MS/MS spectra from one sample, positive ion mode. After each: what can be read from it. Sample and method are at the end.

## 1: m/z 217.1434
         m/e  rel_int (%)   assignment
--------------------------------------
     67.0543            9      C5H7+
     69.0699           36      C5H9+
     79.0542            8      C6H7+
     81.0699           16      C6H9+
     83.0855           13     C6H11+
     93.0699           15      C7H9+
     95.0854           17     C7H11+
     97.0648           27     C6H9O+
    107.0855           20     C8H11+
    109.1011            9     C8H13+
    111.0803            9    C7H11O+
    111.1168           12     C8H15+
    121.1010            9 C9H13+ loss of C2H8O4
    135.1167          100 C10H15+ loss of CH6O4
    145.1011            8 C11H13+ loss of H8O4
    153.1273           75 C10H17O+ loss of CH2O2 + H2O
    163.1117           12 C11H15O+ loss of 3 H2O
    217.1426           91 C11H21O4+ (precursor)
Interpretation: Composition C11H21O4+; not identified further. RT = 262 s

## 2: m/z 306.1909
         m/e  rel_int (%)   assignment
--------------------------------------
     55.0545           12      C4H7+
     83.0490            8     C5H7O+
     83.0854           13     C6H11+
     91.0541           15      C7H7+
     97.1011           39     C7H13+
    101.0597           52    C5H9O2+
    107.0855            7     C8H11+
    111.0440           58    C6H7O2+
    125.0960           91    C8H13O+
    129.0545           60    C6H9O3+
    143.1066          100   C8H15O2+
    147.0650           55   C6H11O4+
    189.1120            6   C9H17O4+
    214.2162            8
    245.1514            7
    253.1431           29 C14H21O4+ loss of 2 H2O + NH3
    271.1536            7 C14H23O5+ loss of H2O + NH3
    289.1641           54 C14H25O6+ loss of NH3
Interpretation: Composition C14H28NO6+; not identified further. RT = 263 s

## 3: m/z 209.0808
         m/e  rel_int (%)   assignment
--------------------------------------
     55.0181           18     C3H3O+
     84.9596           25
     91.0541           10      C7H7+
     93.0335           22     C6H5O+
     93.0698           16      C7H9+
    106.0413           32    C7H6O+•
    121.0647           54 C8H9O+ loss of C3H4O3
    123.0804           12 C8H11O+ loss of C3H2O3
    125.0596           25 C7H9O2+ loss of C4H4O2
    143.9967           12
    149.0596          100 C9H9O2+ loss of C2H4O2
    151.0753            9 C9H11O2+ loss of C2H2O2
    151.1116           10
    153.0908           24 C9H13O2+ loss of C2O2
    177.0545           57 C10H9O3+ loss of CH4O
    181.0859           25 C10H13O3+ loss of CO
    191.0701           12 C11H11O3+ loss of H2O
    209.0809           38 C11H13O4+ (precursor)
Interpretation: Composition C11H13O4+; not identified further. RT = 263 s

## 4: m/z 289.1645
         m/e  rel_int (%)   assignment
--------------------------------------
     55.0545           20      C4H7+
     67.0543            4
     69.0335            4     C4H5O+
     81.0698            4      C6H9+
     83.0490           11     C5H7O+
     83.0854           16     C6H11+
     97.1011           56     C7H13+
    101.0597           64    C5H9O2+
    107.0854            9     C8H11+
    111.0440           86    C6H7O2+
    125.0960          100    C8H13O+
    126.0993            5
    129.0545           68    C6H9O3+
    143.1066           80   C8H15O2+
    144.1099            4
    147.0650           42   C6H11O4+
    253.1432           21 C14H21O4+ loss of 2 H2O
    289.1646            9 C14H25O6+ (precursor)
Interpretation: Composition C14H25O6+; not identified further. RT = 263 s

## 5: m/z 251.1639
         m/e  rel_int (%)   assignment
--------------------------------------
     85.0647           38     C5H9O+
     93.0698           75      C7H9+
     95.0855           27     C7H11+
     99.0440           28    C5H7O2+
    105.0698           24      C8H9+
    107.0855           30     C8H11+
    109.0647           30     C7H9O+
    123.0803           48    C8H11O+
    125.0960           46    C8H13O+
    133.1011           68    C10H13+
    135.0803           23    C9H11O+
    147.1167           24    C11H15+
    151.1116           54   C10H15O+
    169.1222           38 C10H17O2+ loss of C5H6O
    175.1116           44 C12H15O+ loss of C3H8O2
    215.1432           27 C15H19O+ loss of 2 H2O
    233.1535           52 C15H21O2+ loss of H2O
    251.1632          100 C15H23O3+ (precursor)
Interpretation: Composition C15H23O3+; not identified further. RT = 265 s

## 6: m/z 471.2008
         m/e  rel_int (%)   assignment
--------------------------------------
     87.0439            3
    107.0490            9     C7H7O+
    133.0647           10     C9H9O+
    137.0597           13    C8H9O2+
    147.0438            3
    147.0804            5   C10H11O+
    161.0596            9   C10H9O2+
    162.0674           11 C10H10O2+•
    163.0753            5  C10H11O2+
    185.0960            5   C13H13O+
    229.0857            5  C14H13O3+
    235.0751            8  C16H11O2+
    249.1273            4
    255.1012            5  C16H15O3+
    267.1006            6  C17H15O3+
    277.1219            7  C19H17O2+
    309.1482          100  C20H21O3+
    310.1517           13
Interpretation: Tentative composition C26H31O8+. RT = 265 s

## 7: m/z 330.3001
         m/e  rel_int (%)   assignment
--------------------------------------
     58.0654            3     C3H8N+
     69.0700            4      C5H9+
     71.0492            3     C4H7O+
     81.0699            3      C6H9+
     83.0855            3     C6H11+
     95.0854            3     C7H11+
    137.0596            3
    183.0803            3
    200.2007            6  C12H26NO+
    209.1168            4
    211.0754            4
    225.0914            3
    270.2788           16 C17H36NO+ loss of C2H4O2
    271.0960            4
    299.0909            3
    313.1432            4
    315.0860            8
    330.2999          100 C19H40NO3+ (precursor)
Interpretation: Composition C19H40NO3+; not identified further. RT = 266 s

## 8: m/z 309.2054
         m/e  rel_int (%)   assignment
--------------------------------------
     71.0491           16     C4H7O+
     85.0647           19     C5H9O+
     99.0440           36    C5H7O2+
    107.0853           18     C8H11+
    109.0647           18     C7H9O+
    109.1011           16     C8H13+
    121.1011           24     C9H13+
    123.0803           23    C8H11O+
    125.0960           20    C8H13O+
    127.1115           19    C8H15O+
    163.1116           18   C11H15O+
    205.1222           25  C13H17O2+
    209.1531           24  C13H21O2+
    223.1325           16 C13H19O3+ loss of C5H10O
    273.1846           22 C18H25O2+ loss of 2 H2O
    291.1596           20
    291.1954           49 C18H27O3+ loss of H2O
    309.2042          100 C18H29O4+ (precursor)
Interpretation: Composition C18H29O4+; not identified further. RT = 267 s

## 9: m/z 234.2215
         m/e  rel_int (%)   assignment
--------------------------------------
     58.0653            7     C3H8N+
     91.0541           34      C7H7+
     92.0574            1
    142.1589           19 C9H20N+ loss of C7H8
    143.1623            1
    217.0855            1
    234.2213          100 C16H28N+ (precursor)
Interpretation: Ion C16H28N+, likely [M+H]+ of C16H27N; structure open. Class: Benzene and substituted derivatives. RT = 268 s

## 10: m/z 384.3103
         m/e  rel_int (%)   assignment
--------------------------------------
     71.0492            9     C4H7O+
     81.0699            7      C6H9+
     85.0647            5     C5H9O+
     89.0596            8
     95.0855            7     C7H11+
     97.0647            5     C6H9O+
     99.0442            4    C5H7O2+
    139.1117           14    C9H15O+
    155.1429           82   C10H19O+
    156.1463            6
    167.1067            7  C10H15O2+
    169.1222           16  C10H17O2+
    171.1383            5  C10H19O2+
    185.1171           18  C10H17O3+
    200.2008            7  C12H26NO+
    230.1748           10 C12H24NO3+
    282.2425           39 C17H32NO2+
    384.3105          100 C22H42NO4+ (precursor)
Interpretation: Tentative composition C22H42NO4+. RT = 268 s

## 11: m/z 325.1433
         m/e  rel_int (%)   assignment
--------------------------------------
    107.0490           48     C7H7O+
    133.0647           43     C9H9O+
    137.0596            6    C8H9O2+
    145.0647            6    C10H9O+
    146.0359            6   C9H6O2+•
    147.0439            7    C9H7O2+
    147.0803           15   C10H11O+
    153.0544           24    C8H9O3+
    177.0544           37   C10H9O3+
    178.0622           32 C10H10O3+•
    179.0700           11  C10H11O3+
    185.0960           13   C13H13O+
    191.0701           18  C11H11O3+
    193.0858            6  C11H13O3+
    219.1008            7  C13H15O3+
    245.0805            8 C14H13O4+ loss of C6H8
    271.0962            7 C16H15O4+ loss of C4H6
    325.1425          100 C20H21O4+ (precursor)
Interpretation: Composition C20H21O4+; not identified further. RT = 270 s

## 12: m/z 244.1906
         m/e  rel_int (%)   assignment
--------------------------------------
     67.0543            2
     81.0698            7      C6H9+
     83.0854            7     C6H11+
     95.0854            5     C7H11+
     97.1011            6     C7H13+
    107.0854            5     C8H11+
    111.0803            2
    121.1011            4
    125.0960            3
    163.1479           13 C12H19+ loss of CH7NO3
    173.1323            4
    180.1745           21 C12H22N+ loss of CH2O2 + H2O
    181.1584            6 C12H21O+ loss of CH5NO2
    183.1742            3
    198.1851            6 C12H24NO+ loss of CH2O2
    208.1692            4
    226.1799          100 C13H24NO2+ loss of H2O
    227.1832            7
Interpretation: Ion C13H26NO3+, likely [M+H]+ of C13H25NO3; structure open. Class: Fatty Acyls. RT = 271 s.
Candidates for C13H25NO3 [M+H]+, with the chance of each: 13-amino-13-oxotridecanoic acid, NC(=O)CCCCCCCCCCCC(=O)O (in silico) (21%); something else (79%)

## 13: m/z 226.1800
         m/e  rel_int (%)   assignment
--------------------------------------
     67.0543            7      C5H7+
     69.0699            7      C5H9+
     81.0698           20      C6H9+
     83.0854           19     C6H11+
     93.0698            7      C7H9+
     95.0854           16     C7H11+
     97.1011           14     C7H13+
    107.0854           13     C8H11+
    121.1011           11     C9H13+
    124.1120            6    C8H14N+
    163.1479           26 C12H19+ loss of CH5NO2
    167.0701            8
    173.1324            7 C13H17+ loss of 2 H2O + NH3
    180.1745           55 C12H22N+ loss of CH2O2
    181.1586           10 C12H21O+ loss of CH3NO
    198.1852           10 C12H24NO+ loss of CO
    208.1693            6 C13H22NO+ loss of H2O
    226.1799          100 C13H24NO2+ (precursor)
Interpretation: Composition C13H24NO2+; not identified further. RT = 271 s

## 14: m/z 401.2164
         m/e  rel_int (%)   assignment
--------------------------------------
     55.0545           26      C4H7+
     67.0543            9      C5H7+
     69.0699           15      C5H9+
     83.0854          100     C6H11+
     97.1011           56     C7H13+
    107.0855           14     C8H11+
    111.0804           50    C7H11O+
    125.0960           74    C8H13O+
    129.0909           10   C7H13O2+
    155.1429           30   C10H19O+
    157.0858           19   C8H13O3+
    171.1014            9   C9H15O3+
    175.0964           63   C8H15O4+
    189.1120           58   C9H17O4+
    213.1119           30  C11H17O4+
    227.1275           33  C12H19O4+
    383.2062           11 C20H31O7+ loss of H2O
    401.2167           86 C20H33O8+ (precursor)
Interpretation: Tentative composition C20H33O8+. RT = 271 s

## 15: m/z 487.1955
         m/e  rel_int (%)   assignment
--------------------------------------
     59.0494           12     C3H7O+
     87.0441            3
     89.0596            6    C4H9O2+
     99.0440            4
    103.0754            3
    107.0491           14     C7H7O+
    125.0960            4
    133.0648           18     C9H9O+
    133.0859            4
    147.0803            6   C10H11O+
    153.0545            8    C8H9O3+
    177.0546           15   C10H9O3+
    178.0624           10
    179.0705            5  C10H11O3+
    185.0960            6   C13H13O+
    191.0702            7  C11H11O3+
    325.1431          100  C20H21O4+
    326.1466           13
Interpretation: Level 4: C26H31O9+. RT = 272 s

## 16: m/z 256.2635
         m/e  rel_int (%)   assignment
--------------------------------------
     59.0494            3
     69.0699            2
     71.0491            7     C4H7O+
     81.0698            4
     83.0854            1
     85.1011            3
     95.0854            5     C7H11+
     99.0804            4    C6H11O+
    102.1277           12    C6H16N+
    105.0334            2
    109.1011            1
    113.0959            4    C7H13O+
    155.1428           98   C10H19O+
    156.1463            6
    163.0751            7
    221.1539            2
    239.1635            2
    256.2632          100 C16H34NO+ (precursor)
Interpretation: Composition C16H34NO+; not identified further. RT = 273 s

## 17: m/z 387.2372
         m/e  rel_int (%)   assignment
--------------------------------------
     55.0545           34      C4H7+
     67.0543           12      C5H7+
     69.0335            7     C4H5O+
     69.0699            8      C5H9+
     79.0542           18      C6H7+
     81.0698           12      C6H9+
     83.0854           30     C6H11+
     97.1011           87     C7H13+
    107.0854           29     C8H11+
    125.0960          100    C8H13O+
    143.1066           14   C8H15O2+
    153.0909            9   C9H13O2+
    171.1014           10   C9H15O3+
    189.1120           72   C9H17O4+
    199.1327            8  C11H19O3+
    227.1275           12  C12H19O4+
    245.1379            7  C12H21O5+
    387.2381           61 C20H35O7+ (precursor)
Interpretation: Composition C20H35O7+; not identified further. RT = 275 s

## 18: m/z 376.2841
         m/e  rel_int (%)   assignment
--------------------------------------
     58.0654            9     C3H8N+
     59.0494            4     C3H7O+
     71.0492            4     C4H7O+
     81.0699            4      C6H9+
     84.0808            8    C5H10N+
     91.0542           32      C7H7+
     95.0855            4     C7H11+
     97.0648           13     C6H9O+
     99.0441            7    C5H7O2+
    109.1012            3     C8H13+
    125.0960            4    C8H13O+
    149.1325            5    C11H17+
    213.1482           12  C12H21O3+
    223.1688            4  C14H23O2+
    268.2269            9 C16H30NO2+
    270.2426            6 C16H32NO2+
    284.2217           13 C16H30NO3+ loss of C7H8
    376.2854          100 C23H38NO3+ (precursor)
Interpretation: Composition C23H38NO3+; not identified further. RT = 276 s

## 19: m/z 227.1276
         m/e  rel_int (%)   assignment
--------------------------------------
     81.0698           12      C6H9+
     83.0854           13     C6H11+
     95.0855           14     C7H11+
     97.1011           21     C7H13+
    107.0855           15     C8H11+
    109.1012           34     C8H13+
    123.0803           15    C8H11O+
    125.0960           29    C8H13O+
    127.1117           16    C8H15O+
    149.0596           17 C9H9O2+ loss of C3H10O2
    151.1116           13 C10H15O+ loss of C2H4O3
    167.0702          100 C9H11O3+ loss of C3H8O
    177.0545           41
    183.1743           11
    189.1119           17 C9H17O4+ loss of C3H2
    209.0805           17
    209.1529           23
    227.1270           84 C12H19O4+ (precursor)
Interpretation: Composition C12H19O4+; not identified further. Possibly formed in the source. RT = 277 s

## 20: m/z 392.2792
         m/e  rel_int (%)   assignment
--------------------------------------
     57.0701            5      C4H9+
     58.0654           13     C3H8N+
     71.0856            8     C5H11+
     91.0542           47      C7H7+
     92.0574            3
    125.0958            2    C8H13O+
    134.0963            2    C9H12N+
    135.1042            3
    149.0232           44    C8H5O3+
    150.0266            5
    167.0338            5    C8H7O4+
    172.1331            6  C9H18NO2+
    184.1330            4 C10H18NO2+
    264.1956           12 C16H26NO2+
    276.1957            5 C17H26NO2+
    300.2166           17 C16H30NO4+ loss of C7H8
    302.2839            5 C21H36N+ loss of C2H2O4
    392.2787          100 C23H38NO4+ (precursor)
Interpretation: Composition C23H38NO4+; not identified further. RT = 277 s

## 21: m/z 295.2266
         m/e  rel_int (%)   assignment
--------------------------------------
     67.0543           29      C5H7+
     71.0856           37     C5H11+
     81.0699           40      C6H9+
     93.0698           37      C7H9+
     95.0855           43     C7H11+
     99.0804           45    C6H11O+
    107.0855           34     C8H11+
    109.1011           26     C8H13+
    111.0805           25    C7H11O+
    119.0855           25     C9H11+
    121.1011           29     C9H13+
    125.0961           33    C8H13O+
    133.1010           26    C10H13+
    147.0439           29
    151.1116           35   C10H15O+
    277.1803           29
    277.2160          100 C18H29O2+ loss of H2O
    295.2269           40 C18H31O3+ (precursor)
Interpretation: Composition C18H31O3+; not identified further. RT = 279 s

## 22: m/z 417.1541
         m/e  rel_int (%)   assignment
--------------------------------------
     81.0699            5      C6H9+
     87.0441            4
     91.0541            5      C7H7+
     95.0854            5     C7H11+
     99.0440            5    C5H7O2+
    107.0491            4     C7H7O+
    125.0960            4
    145.0647            3
    167.0703          100   C9H11O3+
    168.0739            5
    173.0597           17   C11H9O2+
    181.0495           47    C9H9O4+
    191.0702           12  C11H11O3+
    205.0861            4  C12H13O3+
    233.0804           10  C13H13O4+
    235.0962            6  C13H15O4+
    387.1435           15 C21H23O7+ loss of CH2O
    417.1541           34 C22H25O8+ (precursor)
Interpretation: Composition C22H25O8+; not identified further. Class: Furanoid lignans. RT = 280 s

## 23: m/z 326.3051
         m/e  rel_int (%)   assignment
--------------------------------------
     67.0543            5      C5H7+
     71.0491            6     C4H7O+
     81.0698            4      C6H9+
     87.0440           12    C4H7O2+
     89.0596            2
     95.0854            3     C7H11+
     99.0440           10    C5H7O2+
     99.0803            2    C6H11O+
    109.1012            6     C8H13+
    127.1116            7    C8H15O+
    137.0598            3
    151.1116            7   C10H15O+
    155.1429           43   C10H19O+
    156.1464            2
    158.1900            3   C10H24N+
    169.1222            7  C10H17O2+
    172.1694            6  C10H22NO+
    326.3050          100 C20H40NO2+ (precursor)
Interpretation: Tentative composition C20H40NO2+. RT = 280 s

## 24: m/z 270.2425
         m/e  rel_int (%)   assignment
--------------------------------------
     57.0702            3      C4H9+
     58.0654           22     C3H8N+
     69.0700            4      C5H9+
     71.0856            3     C5H11+
     81.0699            4      C6H9+
     83.0855            4     C6H11+
     84.0808            4    C5H10N+
     85.0648            3     C5H9O+
     95.0855            5     C7H11+
    130.0863           15  C6H12NO2+
    135.1168            3    C10H15+
    153.1274            3   C10H17O+
    155.1431            4   C10H19O+
    165.0698            3
    183.0805            4
    184.2060           10 C12H26N+ loss of C4H6O2
    211.0754            5
    270.2427          100 C16H32NO2+ (precursor)
Interpretation: Composition C16H32NO2+; not identified further. RT = 282 s

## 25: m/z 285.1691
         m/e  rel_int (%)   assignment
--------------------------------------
     55.0545           17      C4H7+
     69.0700           25      C5H9+
     81.0699           22      C6H9+
     83.0491           22     C5H7O+
     93.0699           13      C7H9+
     95.0855           15     C7H11+
     97.0649           10     C6H9O+
     97.1012           13     C7H13+
    101.0597           69    C5H9O2+
    111.0440          100    C6H7O2+
    121.1012           26     C9H13+
    129.0546           58    C6H9O3+
    139.1118           59    C9H15O+
    147.0651           26   C6H11O4+
    157.1222           16   C9H17O2+
    249.1853            9
    253.0859           13
    267.1591           13 C15H23O4+ loss of H2O
Interpretation: Composition C15H25O5+; not identified further. RT = 284 s

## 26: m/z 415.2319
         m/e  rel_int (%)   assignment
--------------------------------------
     55.0545           18      C4H7+
     67.0543            9      C5H7+
     69.0335            7     C4H5O+
     79.0542            6      C6H7+
     81.0698            6      C6H9+
     83.0854           26     C6H11+
     97.1011           81     C7H13+
    107.0854           20     C8H11+
    125.0960          100    C8H13O+
    126.0993            5
    135.0804            8    C9H11O+
    143.1066            6   C8H15O2+
    153.0909            7   C9H13O2+
    171.1012           10   C9H15O3+
    189.1120           71   C9H17O4+
    227.1276           37  C12H19O4+
    397.2217            8 C21H33O7+ loss of H2O
    415.2324           50 C21H35O8+ (precursor)
Interpretation: Composition C21H35O8+; not identified further. RT = 285 s

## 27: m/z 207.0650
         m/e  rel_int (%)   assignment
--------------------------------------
     84.9597            8
     91.0542            4      C7H7+
    119.0491           14 C8H7O+ loss of C3H4O3
    121.0648            3 C8H9O+ loss of C3H2O3
    123.0439            3 C7H7O2+ loss of C4H4O2
    123.0803            2 C8H11O+ loss of C3O3
    136.0519            4   C8H8O2+•
    143.9967            5
    147.0440           19 C9H7O2+ loss of C2H4O2
    149.0596            3 C9H9O2+ loss of C2H2O2
    149.0960            3
    151.0753           11 C9H11O2+ loss of C2O2
    164.0467           17   C9H8O3+•
    174.0309            3  C10H6O3+•
    177.0546            3 C10H9O3+ loss of CH2O
    179.0702           27 C10H11O3+ loss of CO
    192.0417            9  C10H8O4+•
    207.0651          100 C11H11O4+ (precursor)
Interpretation: Composition C11H11O4+; not identified further. RT = 286 s

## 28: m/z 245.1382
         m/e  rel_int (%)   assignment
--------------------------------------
     55.0545           14      C4H7+
     57.0338           13     C3H5O+
     67.0543           10      C5H7+
     69.0336            5     C4H5O+
     81.0699            6      C6H9+
     83.0855           20     C6H11+
     97.1012           70     C7H13+
    104.0706            6
    107.0855           17     C8H11+
    125.0960           93    C8H13O+
    135.0804            8    C9H11O+
    143.1066            7
    153.0909            7 C9H13O2+ loss of C3H8O3
    171.1014           13 C9H15O3+ loss of C3H6O2
    189.1121           97 C9H17O4+ loss of C3H4O
    190.1156            5
    227.1270            7
    245.1380          100 C12H21O5+ (precursor)
Interpretation: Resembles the [M+H]+ spectrum of Diethyl 2-methyl-3-oxosuccinate (CCOC(=O)C(=O)C(C)C(=O)OCC, m/z 203.0914); the precursor differs by +C3H6. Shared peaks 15, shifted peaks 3. That gives C12H20O5 ([M+H]+). The scaffold is a hypothesis. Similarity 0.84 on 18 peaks. RT = 286 s

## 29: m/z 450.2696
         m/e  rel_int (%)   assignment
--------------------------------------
     55.0545            3
     83.0855            5     C6H11+
     97.1012           20     C7H13+
    107.0855            6     C8H11+
    125.0961           38    C8H13O+
    135.0805            3
    143.1066            3
    153.0910            4   C9H13O2+
    171.1014           12   C9H15O3+
    189.1122           53   C9H17O4+
    190.1158            3
    227.1277           73  C12H19O4+
    228.1312            6
    245.1383          100  C12H21O5+
    246.1418            8
    397.2221           16 C21H33O7+ loss of 2 H2O + NH3
    415.2326           39 C21H35O8+ loss of H2O + NH3
    416.2361            5
Interpretation: Tentative composition C21H40NO9+. RT = 287 s

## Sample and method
Source given for the study: built environment
Acquired on: Q Exactive
Study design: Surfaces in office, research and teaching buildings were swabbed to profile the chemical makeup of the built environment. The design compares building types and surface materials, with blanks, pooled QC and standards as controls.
Material: plastic surface swab
Setting: research building
Extract: 50% ethanol
Method: C18 positive ESI Q Exactive Plus
Surface location: water_fountain
Title: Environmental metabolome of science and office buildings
Keywords: built environment
